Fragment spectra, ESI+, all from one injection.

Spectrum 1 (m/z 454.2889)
major, over 30% at m/z 280.2994 [C19H38N+],281.3013,313.2757.
moderate, 5 to 30% at m/z 130.0873 [C6H12NO2+],155.0054,172.1081,173.1141,228.9771,298.3141,451.3879.
Which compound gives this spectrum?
lysophosphatidylethanolamine; LPE 16:0; C21H44NO7P; [M+H]+. tR 7.0 min.

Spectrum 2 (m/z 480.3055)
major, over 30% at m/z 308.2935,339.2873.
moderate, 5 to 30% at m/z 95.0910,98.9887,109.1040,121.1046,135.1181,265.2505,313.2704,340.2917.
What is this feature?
Level 3: LPE 18:1 | C23H46NO7P | [M+H]+. tR 6.7 min.

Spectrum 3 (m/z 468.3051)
major, over 30% at m/z 327.2879.
moderate, 5 to 30% at m/z 98.9889,155.0114 [C3H8O5P+],173.0241,296.2973,297.2964,328.2948.
minor, up to 5% at m/z 123.1222,198.0586,271.2597.
What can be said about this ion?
Fragments are those of a lysophosphatidylethanolamine. Mass fits LPE 17:0, C22H46NO7P, as [M+H]+. tR 6.8 min.

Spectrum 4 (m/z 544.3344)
major, over 30% at m/z 146.9838 [C4H4O4P+],184.0742,339.2880 [C19H40NaO3+].
moderate, 5 to 30% at m/z 86.1004,104.1114,125.0038,185.0784,340.2919,485.2624 [C23H43NaO7P+ loss of C3H9N],486.2664.
Identity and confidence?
Composition C26H52NNaO7P+; not identified further. Likely class: Glycerophospholipids. tR 6.7 min.

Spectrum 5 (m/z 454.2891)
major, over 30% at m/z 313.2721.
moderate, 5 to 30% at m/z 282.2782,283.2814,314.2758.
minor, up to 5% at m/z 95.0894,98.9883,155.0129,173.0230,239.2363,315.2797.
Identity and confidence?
Lipid: LPE 16:0 (C21H44NO7P, [M+H]+). tR 6.5 min.

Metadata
Sample origin: Mus musculus
Instrument: maXis 4G
Study design: Mice were gavaged with vehicle or bile acids (glycocholic, taurocholic, a mix of novel phenylalanocholic, leucocholic and tyrosocholic acids, and PLT). Feces, blood and gut and liver tissues were sampled to follow bile acid metabolism and distribution.
Material: duodenum
Treatment: PLT bile acid gavage
Extract: methanol-water (7:3)
Dataset: Bile acids gavage experiment
MassIVE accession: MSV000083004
